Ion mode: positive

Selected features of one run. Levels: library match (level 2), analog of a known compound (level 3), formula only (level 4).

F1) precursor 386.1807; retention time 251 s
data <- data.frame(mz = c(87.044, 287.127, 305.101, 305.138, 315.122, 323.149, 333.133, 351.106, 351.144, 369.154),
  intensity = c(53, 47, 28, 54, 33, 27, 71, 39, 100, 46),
  label = c("C4H7O2+", "C17H19O4+", "C16H17O6+", "C17H21O5+", "C18H19O5+", "C17H23O6+", "C18H21O6+", NA, "C18H23O7+", "C18H25O8+"))
Annotation: C18H28NO8+; most likely C18H24O8 as [M+NH4]+. No structure assigned.

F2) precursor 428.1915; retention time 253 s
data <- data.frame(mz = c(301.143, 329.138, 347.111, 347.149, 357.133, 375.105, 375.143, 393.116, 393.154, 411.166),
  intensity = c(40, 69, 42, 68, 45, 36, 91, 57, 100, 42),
  label = c("C18H21O4+", "C19H21O5+", "C18H19O7+", "C19H23O6+", "C20H21O6+", NA, "C20H23O7+", NA, "C20H25O8+", "C20H27O9+"))
Annotation: C20H30NO9+; most likely C20H26O9 as [M+NH4]+. No structure assigned.

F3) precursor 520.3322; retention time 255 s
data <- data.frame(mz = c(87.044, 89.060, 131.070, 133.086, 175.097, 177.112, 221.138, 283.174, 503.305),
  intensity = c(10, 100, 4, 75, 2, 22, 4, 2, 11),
  label = c("C4H7O2+", "C4H9O2+ from *CCOCCO", "C6H11O3+", "C6H13O3+ from *CCOCCOCCO", "C8H15O4+", "C8H17O4+ from *CCOCCOCCOCCO", "C10H21O5+ from *CCOCCOCCOCCOCCO", NA, "C22H47O12+"))
Annotation: C22H46O12, seen as [M+NH4]+. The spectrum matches undecaethylene glycol, OCCOCCOCCOCCOCCOCCOCCOCCOCCOCCOCCO (MSI level 2). Isomers are not excluded. Compound class: Organic oxygen compounds > Organooxygen compounds.

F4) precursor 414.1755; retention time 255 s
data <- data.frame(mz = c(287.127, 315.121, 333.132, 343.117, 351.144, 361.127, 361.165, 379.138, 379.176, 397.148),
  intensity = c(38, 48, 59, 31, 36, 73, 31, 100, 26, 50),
  label = c("C17H19O4+", "C18H19O5+", "C18H21O6+", "C19H19O6+", "C18H23O7+", "C19H21O7+", NA, "C19H23O8+", NA, "C19H25O9+"))
Annotation: C19H28NO9+; most likely C19H24O9 as [M+NH4]+. No structure assigned.

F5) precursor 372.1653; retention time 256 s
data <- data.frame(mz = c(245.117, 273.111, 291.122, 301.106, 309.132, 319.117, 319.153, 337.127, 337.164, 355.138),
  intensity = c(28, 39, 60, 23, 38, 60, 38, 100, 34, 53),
  label = c("C15H17O3+", "C16H17O4+", "C16H19O5+", "C17H17O5+", "C16H21O6+", "C17H19O6+", NA, "C17H21O7+", NA, "C17H23O8+"))
Annotation: C17H26NO8+; most likely C17H22O8 as [M+NH4]+. No structure assigned.

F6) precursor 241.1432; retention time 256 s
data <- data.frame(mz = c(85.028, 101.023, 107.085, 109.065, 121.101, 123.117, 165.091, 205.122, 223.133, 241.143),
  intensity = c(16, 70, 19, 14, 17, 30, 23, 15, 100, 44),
  label = c("C4H5O2+", "C4H5O3+", "C8H11+", "C7H9O+", "C9H13+", "C9H15+", "C10H13O2+", "C13H17O2+", "C13H19O3+", "precursor"))
Annotation: C13H21O4+; most likely C13H20O4 as [M+H]+. No structure assigned.

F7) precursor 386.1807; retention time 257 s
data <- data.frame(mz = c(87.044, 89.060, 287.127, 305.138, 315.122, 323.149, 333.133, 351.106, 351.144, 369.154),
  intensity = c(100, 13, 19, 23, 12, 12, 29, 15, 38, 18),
  label = c("C4H7O2+", "C4H9O2+", "C17H19O4+", "C17H21O5+", "C18H19O5+", "C17H23O6+", "C18H21O6+", NA, "C18H23O7+", "C18H25O8+"))
Annotation: C18H28NO8+; most likely C18H24O8 as [M+NH4]+. No structure assigned.

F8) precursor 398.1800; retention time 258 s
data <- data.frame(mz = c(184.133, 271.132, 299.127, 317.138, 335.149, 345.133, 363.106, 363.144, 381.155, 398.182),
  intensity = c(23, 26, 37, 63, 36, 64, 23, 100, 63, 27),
  label = c("C10H18NO2+", "C17H19O3+", "C18H19O4+", "C18H21O5+", "C18H23O6+", "C19H21O6+", NA, "C19H23O7+", "C19H25O8+", "precursor"))
Annotation: Composition C19H28NO8+; not identified further.

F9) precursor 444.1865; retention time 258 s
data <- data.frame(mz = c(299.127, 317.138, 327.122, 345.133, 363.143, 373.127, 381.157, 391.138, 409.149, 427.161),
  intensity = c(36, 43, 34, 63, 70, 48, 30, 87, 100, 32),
  label = c("C18H19O4+", "C18H21O5+", "C19H19O5+", "C19H21O6+", "C19H23O7+", "C20H21O7+", NA, "C20H23O8+", "C20H25O9+", NA))
Annotation: C20H30NO10+; most likely C20H26O10 as [M+NH4]+. No structure assigned.

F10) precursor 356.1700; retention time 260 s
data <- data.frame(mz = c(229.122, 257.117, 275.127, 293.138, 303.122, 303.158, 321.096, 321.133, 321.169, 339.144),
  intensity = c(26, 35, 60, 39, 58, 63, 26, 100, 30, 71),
  label = c("C15H17O2+", "C16H17O3+", "C16H19O4+", "C16H21O5+", "C17H19O5+", NA, NA, "C17H21O6+", NA, "C17H23O7+"))
Annotation: C17H26NO7+; most likely C17H22O7 as [M+NH4]+. No structure assigned.

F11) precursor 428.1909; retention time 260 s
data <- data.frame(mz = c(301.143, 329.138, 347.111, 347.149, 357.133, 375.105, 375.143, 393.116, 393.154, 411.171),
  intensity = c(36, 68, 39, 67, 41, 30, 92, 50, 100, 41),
  label = c("C18H21O4+", "C19H21O5+", "C18H19O7+", "C19H23O6+", "C20H21O6+", NA, "C20H23O7+", NA, "C20H25O8+", NA))
Annotation: C20H30NO9+; most likely C20H26O9 as [M+NH4]+. No structure assigned.

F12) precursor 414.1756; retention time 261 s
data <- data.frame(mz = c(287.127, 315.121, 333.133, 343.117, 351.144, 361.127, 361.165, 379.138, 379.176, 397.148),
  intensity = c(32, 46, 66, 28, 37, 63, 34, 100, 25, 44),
  label = c("C17H19O4+", "C18H19O5+", "C18H21O6+", "C19H19O6+", "C18H23O7+", "C19H21O7+", NA, "C19H23O8+", NA, "C19H25O9+"))
Annotation: C19H28NO9+; most likely C19H24O9 as [M+NH4]+. No structure assigned.

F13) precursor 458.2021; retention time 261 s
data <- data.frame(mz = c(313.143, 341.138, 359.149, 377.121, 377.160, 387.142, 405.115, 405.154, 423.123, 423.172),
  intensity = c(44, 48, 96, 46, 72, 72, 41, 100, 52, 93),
  label = c("C19H21O4+", "C20H21O5+", "C20H23O6+", "C19H21O8+", "C20H25O7+", "C21H23O7+", NA, "C21H25O8+", NA, NA))
Annotation: C21H32NO10+; most likely C21H28O10 as [M+NH4]+. No structure assigned.

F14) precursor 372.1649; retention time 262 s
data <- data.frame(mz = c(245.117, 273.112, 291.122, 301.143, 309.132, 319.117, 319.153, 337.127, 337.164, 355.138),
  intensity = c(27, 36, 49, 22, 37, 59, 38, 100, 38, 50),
  label = c("C15H17O3+", "C16H17O4+", "C16H19O5+", NA, "C16H21O6+", "C17H19O6+", NA, "C17H21O7+", NA, "C17H23O8+"))
Annotation: C17H26NO8+; most likely C17H22O8 as [M+NH4]+. No structure assigned.

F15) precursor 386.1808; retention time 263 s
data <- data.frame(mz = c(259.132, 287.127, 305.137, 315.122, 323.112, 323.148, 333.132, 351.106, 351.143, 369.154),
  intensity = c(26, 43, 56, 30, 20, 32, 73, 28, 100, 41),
  label = c("C16H19O3+", "C17H19O4+", "C17H21O5+", "C18H19O5+", "C16H19O7+", "C17H23O6+", "C18H21O6+", NA, "C18H23O7+", "C18H25O8+"))
Annotation: C18H28NO8+; most likely C18H24O8 as [M+NH4]+. No structure assigned.

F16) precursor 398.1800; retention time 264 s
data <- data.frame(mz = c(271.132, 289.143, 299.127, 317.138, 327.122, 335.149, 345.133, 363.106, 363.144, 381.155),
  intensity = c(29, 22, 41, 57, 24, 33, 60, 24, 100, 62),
  label = c("C17H19O3+", "C17H21O4+", "C18H19O4+", "C18H21O5+", "C19H19O5+", "C18H23O6+", "C19H21O6+", NA, "C19H23O7+", "C19H25O8+"))
Annotation: C19H28NO8+; most likely C19H24O8 as [M+NH4]+. No structure assigned.

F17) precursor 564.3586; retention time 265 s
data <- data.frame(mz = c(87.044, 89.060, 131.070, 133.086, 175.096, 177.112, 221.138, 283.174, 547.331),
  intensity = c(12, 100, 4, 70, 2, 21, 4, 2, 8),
  label = c("C4H7O2+", "C4H9O2+ from *CCOCCO", "C6H11O3+", "C6H13O3+ from *CCOCCOCCO", "C8H15O4+", "C8H17O4+ from *CCOCCOCCOCCO", "C10H21O5+ from *CCOCCOCCOCCOCCO", NA, "C24H51O13+"))
Annotation: C24H50O13, seen as [M+NH4]+. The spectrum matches dodecaethylene glycol, OCCOCCOCCOCCOCCOCCOCCOCCOCCOCCOCCOCCO (MSI level 2). Belongs to Organic oxygen compounds > Organooxygen compounds.

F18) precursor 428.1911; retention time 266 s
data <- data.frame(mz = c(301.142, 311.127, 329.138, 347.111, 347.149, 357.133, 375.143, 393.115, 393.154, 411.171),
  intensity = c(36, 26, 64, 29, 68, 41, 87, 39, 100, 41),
  label = c("C18H21O4+", "C19H19O4+", "C19H21O5+", "C18H19O7+", "C19H23O6+", "C20H21O6+", "C20H23O7+", NA, "C20H25O8+", NA))
Annotation: C20H30NO9+; most likely C20H26O9 as [M+NH4]+. No structure assigned.

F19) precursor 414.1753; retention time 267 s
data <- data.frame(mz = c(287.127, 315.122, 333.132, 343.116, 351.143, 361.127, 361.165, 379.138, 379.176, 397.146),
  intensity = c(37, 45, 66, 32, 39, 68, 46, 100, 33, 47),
  label = c("C17H19O4+", "C18H19O5+", "C18H21O6+", "C19H19O6+", "C18H23O7+", "C19H21O7+", NA, "C19H23O8+", NA, NA))
Annotation: C19H28NO9+; most likely C19H24O9 as [M+NH4]+. No structure assigned.

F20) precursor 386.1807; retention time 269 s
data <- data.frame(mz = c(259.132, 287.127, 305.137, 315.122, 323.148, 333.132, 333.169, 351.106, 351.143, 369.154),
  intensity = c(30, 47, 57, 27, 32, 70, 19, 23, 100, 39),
  label = c("C16H19O3+", "C17H19O4+", "C17H21O5+", "C18H19O5+", "C17H23O6+", "C18H21O6+", NA, NA, "C18H23O7+", "C18H25O8+"))
Annotation: C18H28NO8+; most likely C18H24O8 as [M+NH4]+. No structure assigned.

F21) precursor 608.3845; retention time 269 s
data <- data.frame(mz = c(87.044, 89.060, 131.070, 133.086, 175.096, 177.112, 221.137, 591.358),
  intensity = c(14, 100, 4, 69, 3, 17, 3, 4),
  label = c("C4H7O2+", "C4H9O2+", NA, "C6H13O3+", NA, "C8H17O4+", NA, NA))
Annotation: Level 3: C26H54O14 | [M+NH4]+ | HO-PEG13-OH or isomer | OCCOCCOCCOCCOCCOCCOCCOCCOCCOCCOCCOCCOCCO

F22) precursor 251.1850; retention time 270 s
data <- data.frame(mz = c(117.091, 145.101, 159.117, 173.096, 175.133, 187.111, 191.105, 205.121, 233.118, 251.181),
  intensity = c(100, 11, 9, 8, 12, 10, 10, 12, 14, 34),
  label = c("C6H13O2+", NA, NA, NA, "C9H19O3+", NA, NA, NA, NA, NA))
Annotation: C12H27O5+; most likely C12H26O5 as [M+H]+. No structure assigned. Likely class: Organooxygen compounds.

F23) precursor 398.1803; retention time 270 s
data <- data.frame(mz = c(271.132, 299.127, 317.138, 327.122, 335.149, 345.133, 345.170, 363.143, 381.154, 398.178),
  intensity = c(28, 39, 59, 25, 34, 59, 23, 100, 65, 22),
  label = c("C17H19O3+", "C18H19O4+", "C18H21O5+", "C19H19O5+", "C18H23O6+", "C19H21O6+", NA, "C19H23O7+", "C19H25O8+", "precursor"))
Annotation: C19H28NO8+; most likely C19H24O8 as [M+NH4]+. No structure assigned.

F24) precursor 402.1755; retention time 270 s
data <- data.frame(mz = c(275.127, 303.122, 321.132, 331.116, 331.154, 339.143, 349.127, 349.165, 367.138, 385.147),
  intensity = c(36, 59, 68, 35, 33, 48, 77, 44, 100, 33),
  label = c("C16H19O4+", "C17H19O5+", "C17H21O6+", "C18H19O6+", NA, "C17H23O7+", "C18H21O7+", NA, "C18H23O8+", "C18H25O9+"))
Annotation: C18H28NO9+; most likely C18H24O9 as [M+NH4]+. No structure assigned.

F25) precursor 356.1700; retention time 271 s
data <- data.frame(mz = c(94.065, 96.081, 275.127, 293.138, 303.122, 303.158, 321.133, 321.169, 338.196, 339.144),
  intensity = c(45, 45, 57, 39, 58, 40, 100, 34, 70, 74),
  label = c(NA, NA, "C16H19O4+", "C16H21O5+", "C17H19O5+", NA, "C17H21O6+", NA, NA, "C17H23O7+"))
Annotation: Composition C17H26NO7+; not identified further.

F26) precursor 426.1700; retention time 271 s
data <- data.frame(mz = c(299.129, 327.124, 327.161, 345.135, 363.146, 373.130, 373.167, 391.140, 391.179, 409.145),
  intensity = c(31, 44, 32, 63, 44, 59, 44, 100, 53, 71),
  label = c(NA, NA, NA, NA, "C15H21N7O2S+•", NA, NA, NA, "C17H25N7O2S+•", "C17H22FN6O3S+"))
Annotation: Best formula C17H24FN7O3S as [M+H]+; not identified further.

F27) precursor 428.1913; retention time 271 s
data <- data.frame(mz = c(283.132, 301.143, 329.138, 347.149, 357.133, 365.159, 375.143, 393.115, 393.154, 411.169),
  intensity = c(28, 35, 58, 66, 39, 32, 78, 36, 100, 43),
  label = c("C18H19O3+", "C18H21O4+", "C19H21O5+", "C19H23O6+", "C20H21O6+", "C19H25O7+", "C20H23O7+", NA, "C20H25O8+", NA))
Annotation: C20H30NO9+; most likely C20H26O9 as [M+NH4]+. No structure assigned.

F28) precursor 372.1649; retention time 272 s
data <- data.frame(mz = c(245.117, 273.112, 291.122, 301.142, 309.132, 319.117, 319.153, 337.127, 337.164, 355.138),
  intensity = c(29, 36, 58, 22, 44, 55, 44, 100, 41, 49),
  label = c("C15H17O3+", "C16H17O4+", "C16H19O5+", NA, "C16H21O6+", "C17H19O6+", NA, "C17H21O7+", NA, "C17H23O8+"))
Annotation: C17H26NO8+; most likely C17H22O8 as [M+NH4]+. No structure assigned.

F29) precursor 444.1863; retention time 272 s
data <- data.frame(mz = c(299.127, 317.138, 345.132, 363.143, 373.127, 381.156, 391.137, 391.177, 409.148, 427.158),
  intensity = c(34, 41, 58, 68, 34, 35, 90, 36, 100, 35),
  label = c("C18H19O4+", "C18H21O5+", "C19H21O6+", "C19H23O7+", "C20H21O7+", NA, "C20H23O8+", NA, "C20H25O9+", "C20H27O10+"))
Annotation: C20H30NO10+; most likely C20H26O10 as [M+NH4]+. No structure assigned.

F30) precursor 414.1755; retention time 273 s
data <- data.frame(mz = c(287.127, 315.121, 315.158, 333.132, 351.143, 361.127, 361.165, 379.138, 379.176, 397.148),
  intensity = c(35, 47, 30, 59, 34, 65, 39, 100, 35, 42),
  label = c("C17H19O4+", "C18H19O5+", NA, "C18H21O6+", "C18H23O7+", "C19H21O7+", NA, "C19H23O8+", NA, "C19H25O9+"))
Annotation: C19H28NO9+; most likely C19H24O9 as [M+NH4]+. No structure assigned.
